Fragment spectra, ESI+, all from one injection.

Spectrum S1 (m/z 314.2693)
57.0704=53 58.0657=490 71.0860=44 76.0760=592 85.1014=32(C6H13+)
90.0551=1000(C3H8NO2+) 95.0857=39(C7H11+) 132.1022=510(C6H14NO2+) 149.0603=36 254.2117=66(C15H28NO2+ (C3H8O lost))
272.2224=46(C15H30NO3+ (C3H6 lost)) 296.2951=81 314.2714=21(C18H36NO3+ (precursor))
ID: C18H35NO3, [M+H]+: CCCCCCCCCCCCCCC(=O)NC(C)C(=O)O or an isomer (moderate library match). Branching and double-bond position are not determined by this spectrum. Retention time: 373 s.

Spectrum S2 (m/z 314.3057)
57.0703=29(C4H9+) 58.0657=634(C3H8N+) 71.0862=46(C5H11+) 76.0760=1000(C3H10NO+) 85.1016=41(C6H13+)
90.0551=462 91.8924=37 95.0858=50(C7H11+) 132.1021=229 132.1103=29
149.0605=64 296.2949=123(C19H38NO+ (H2O lost)) 297.2804=40 314.3062=156(C19H40NO2+ (precursor))
ID: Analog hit: Lauric isopropanolamide | CCCCCCCCCCCC(=O)NCC(C)O | [M+H]+ | delta +56.0626 | +C4H8. That gives C19H39NO2 ([M+H]+). Most simply C4H8 more (longer chain), position undetermined. Treat the relationship as a lead only. Retention time: 374 s.

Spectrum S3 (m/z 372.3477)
71.0862=24 81.0704=22 91.8894=26 98.0965=529(C6H12N+) 109.1013=21
116.1071=609(C6H14NO+) 134.1177=1000(C6H16NO2+) 297.2802=58 354.3372=512(C22H44NO2+ (H2O lost)) 372.3472=121(C22H46NO3+ (precursor))
ID: C22H46NO3+; most likely C22H45NO3 as [M+H]+. No structure assigned. Likely class: Fatty Acyls. Estimated probability 0.99. Retention time: 381 s.
Chance of each structure for C22H45NO3 [M+H]+: N,N-bis(2-hydroxypropyl)hexadecanamide, CCCCCCCCCCCCCCCC(=O)N(CC(C)O)CC(C)O: 47%; not listed: 53%

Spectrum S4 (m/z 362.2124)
57.0704=74(C4H9+ from *CCCC) 71.0859=84(C5H11+) 105.0337=147(C7H5O+) 204.0813=83(C15H10N+ from *C(C#N)=C(c1ccccc1)c1ccccc1) 232.0761=1000(C16H10NO+ from *C(=O)C(C#N)=C(c1ccccc1)c1ccccc1)
250.0866=571(C16H12NO2+ from *OC(=O)C(C#N)=C(c1ccccc1)c1ccccc1)
ID: Octocrylene, C24H27NO2, [M+H]+, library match (level 2). SMILES CCCCC(CC)COC(=O)C(C#N)=C(c1ccccc1)c1ccccc1. Compound class: Benzenoids > Benzene and substituted derivatives. Retention time: 388 s.

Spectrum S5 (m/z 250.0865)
105.0336=260(C7H5O+) 177.0701=27 203.0728=27 204.0811=198(C15H10N+ (CH2O2 lost)) 222.0918=39
232.0761=1000(C16H10NO+ (H2O lost)) 250.0866=244(C16H12NO2+ (precursor))
ID: Composition C16H12NO2+; not identified further. Estimated probability 1.00. Retention time: 390 s.

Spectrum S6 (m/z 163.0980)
54.0344=748(C3H4N+) 57.9104=54 59.0853=45 65.0819=55 78.0487=88
78.0528=116 81.0450=406(C4H5N2+ (C4H6N2 lost)) 82.0527=371 105.0337=90 111.8873=64
117.1136=54 122.0714=1000(C6H8N3+ (C2H3N lost)) 123.0789=308(C6H9N3+•) 136.0871=402(C7H10N3+ (HCN lost)) 140.0822=180
163.0979=649(C8H11N4+ (precursor))
ID: Composition C8H11N4+; not identified further. Estimated probability 1.00. Retention time: 465 s.

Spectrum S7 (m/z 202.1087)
54.8955=50 56.0018=47 78.0446=154 79.0293=66(C4H3N2+) 120.0555=63(C6H6N3+ (C4H6N2 lost))
134.0720=61(C7H8N3+ (C3H4N2 lost)) 161.0822=1000(C8H9N4+ (C2H3N lost)) 179.0926=78 202.1084=154(C10H12N5+ (precursor))
ID: Composition C10H12N5+; not identified further. Estimated probability 1.00. Retention time: 476 s.

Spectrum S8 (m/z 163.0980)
53.0481=34 54.0344=855(C3H4N+) 78.0047=45 78.0085=65(C3N3+ (C5H11N lost)) 79.0291=35
81.0450=462(C4H5N2+ (C4H6N2 lost)) 82.0528=344 94.9976=37 95.0603=117(C5H7N2+ (C3H4N2 lost)) 97.0762=91(C5H9N2+ (C3H2N2 lost))
105.0335=96 122.0715=1000(C6H8N3+ (C2H3N lost)) 123.0792=311(C6H9N3+•) 136.0872=514(C7H10N3+ (HCN lost)) 140.0821=184
163.0981=696(C8H11N4+ (precursor))
ID: Composition C8H11N4+; not identified further. Estimated probability 1.00. Retention time: 511 s.

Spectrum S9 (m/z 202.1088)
50.0727=31 78.0023=75 79.0295=85(C4H3N2+) 92.0494=47(C6H6N+) 93.0449=78(C5H5N2+)
120.0559=207(C6H6N3+ (C4H6N2 lost)) 121.0636=58 139.0671=44 161.0823=1000(C8H9N4+ (C2H3N lost)) 162.0880=50
171.0437=42 179.0935=73 202.1087=135(C10H12N5+ (precursor))
ID: Composition C10H12N5+; not identified further. Estimated probability 0.99. Retention time: 521 s.

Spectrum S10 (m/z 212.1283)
50.0524=27 60.0450=66(C2H6NO+) 70.0657=33(C4H8N+) 73.9893=33 74.0605=50(C3H8NO+)
83.0859=30(C6H11+) 91.0543=295(C7H7+) 93.0701=266(C7H9+) 95.0490=85(C6H7O+) 96.0809=415(C6H10N+)
97.0655=38(C6H9O+) 98.0604=52(C5H8NO+) 105.8897=28 110.0966=497(C7H12N+) 111.0806=459(C7H11O+)
112.0759=113(C6H10NO+) 113.0597=59(C6H9O2+ (C5H9NO lost)) 120.0806=41(C8H10N+ (C3H8O3 lost)) 124.1123=42(C8H14N+ (C3H4O3 lost)) 125.0966=66(C8H13O+ (C3H5NO2 lost))
128.1069=34(C7H14NO+ (C4H4O2 lost)) 135.0808=126(C9H11O+ (C2H7NO2 lost)) 138.0915=223(C8H12NO+ (C3H6O2 lost)) 152.1075=344(C9H14NO+ (C2H4O2 lost)) 153.0913=563(C9H13O2+ (C2H5NO lost))
154.0863=351(C8H12NO2+ (C3H6O lost)) 170.1180=154(C9H16NO2+ (C2H2O lost)) 170.1908=45 181.1004=41 194.1170=65(C11H16NO2+ (H2O lost))
212.1281=1000(C11H18NO3+ (precursor))
ID: Composition C11H18NO3+; not identified further. Estimated probability 0.99. Retention time: 611 s.

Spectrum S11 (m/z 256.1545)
58.0657=103(C3H8N+) 60.0449=98(C2H6NO+) 92.9463=43 95.0857=191(C7H11+) 96.0810=122(C6H10N+)
97.0646=253(C6H9O+) 98.0601=193(C5H8NO+) 99.0444=60(C5H7O2+) 100.0757=213(C5H10NO+) 101.0599=56(C5H9O2+)
109.1014=130(C8H13+) 110.9873=46 116.0708=86(C5H10NO2+) 121.1014=58(C9H13+) 122.0961=50(C8H12N+)
123.0806=398(C8H11O+) 128.9502=48 133.1011=62(C10H13+) 137.0962=711(C9H13O+) 139.0755=243(C8H11O2+)
154.1224=112(C9H16NO+) 167.0855=332(C13H11+ (H11NO4 lost)) 179.1069=252(C11H15O2+ (C2H7NO2 lost)) 180.1022=56(C10H14NO2+ (C3H8O2 lost)) 196.1335=167(C11H18NO2+ (C2H4O2 lost))
197.1175=68(C11H17O3+ (C2H5NO lost)) 198.1488=258(C11H20NO2+ (C2H2O2 lost)) 238.1448=62(C13H20NO3+ (H2O lost)) 256.1547=1000(C13H22NO4+ (precursor))
ID: Ion formula probably C13H22NO4+. Estimated probability 0.81. Retention time: 612 s.

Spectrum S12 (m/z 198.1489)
55.0548=22 58.0657=150(C3H8N+) 60.0449=127(C2H6NO+) 69.0702=25 83.0858=42(C6H11+)
91.0544=104(C7H7+) 93.0700=19 95.0857=25 97.0651=32(C6H9O+) 97.1015=56(C7H13+)
100.0758=139(C5H10NO+ (C6H10O lost)) 121.1013=729(C9H13+ (C2H7NO2 lost)) 123.0805=15 138.1279=193(C9H16N+ (C2H4O2 lost)) 139.1118=328(C9H15O+ (C2H5NO lost))
156.1386=34(C9H18NO+ (C2H2O lost)) 156.1748=38 198.1491=1000(C11H20NO2+ (precursor))
ID: Composition C11H20NO2+; not identified further. Estimated probability 1.00. Retention time: 612 s.
Chance of each structure for C11H19NO2 [M+H]+: 1-acetyl-2,2,6,6-tetramethylpiperidin-4-one, CC(=O)N1C(C)(C)CC(=O)CC1(C)C: 16%; N-[2-(4-oxocyclohexyl)propan-2-yl]acetamide, CC(=O)NC(C)(C)C1CCC(=O)CC1: 4%; not listed: 80%

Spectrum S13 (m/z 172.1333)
58.0656=197(C3H8N+) 60.0449=427(C2H6NO+) 67.0546=42(C5H7+) 70.0657=23 72.0809=19
74.0604=522(C3H8NO+ (C6H10O lost)) 85.1014=78(C6H13+ (C3H5NO2 lost)) 89.9065=191 90.9034=27 95.0856=940(C7H11+ (C2H7NO2 lost))
98.0603=70(C5H8NO+ (C4H10O lost)) 100.0757=174(C5H10NO+ (C4H8O lost)) 112.0756=20 112.1122=132(C7H14N+ (C2H4O2 lost)) 113.0599=80(C6H9O2+ (C3H9N lost))
113.0962=252(C7H13O+ (C2H5NO lost)) 116.0708=384(C5H10NO2+ (C4H8 lost)) 130.9333=136 131.9301=22 148.9438=206
154.1229=136(C9H16NO+ (H2O lost)) 166.9534=20 172.1334=1000(C9H18NO2+ (precursor))
ID: Composition C9H18NO2+; not identified further. Estimated probability 1.00. Retention time: 613 s.

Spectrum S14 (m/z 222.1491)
60.0449=796(C2H6NO+) 77.9342=70 77.9388=34 102.0548=56(C4H8NO2+) 121.1013=1000(C9H13+)
123.0801=49(C8H11O+ (C5H9NO lost)) 153.9804=70 163.1121=159(C11H15O+ (C2H5NO lost)) 175.9622=88 198.9785=67
200.1204=34 204.1389=46(C13H18NO+ (H2O lost)) 222.1491=565(C13H20NO2+ (precursor))
ID: Composition C13H20NO2+; not identified further. Estimated probability 0.99. Retention time: 613 s.

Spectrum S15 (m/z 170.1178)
60.0452=75(C2H6NO+) 69.0705=86(C5H9+) 83.0860=141(C6H11+ (C3H5NO2 lost)) 91.8917=40 93.0702=37
96.9608=32 105.0091=26 111.0807=1000(C7H11O+ (C2H5NO lost)) 111.1172=44(C8H15+ (CHNO2 lost)) 113.9639=46
128.1070=342(C7H14NO+ (C2H2O lost)) 128.1439=90 129.9358=33 147.9456=35 170.1179=506(C9H16NO2+ (precursor))
ID: Composition C9H16NO2+; not identified further. Estimated probability 1.00. Retention time: 614 s.

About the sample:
Source: Homo sapiens
MS platform: Q Exactive
Material: skin swab
Title: Pharm vs Control Skin study
Tags: Skin, Metabolomics, Drugs
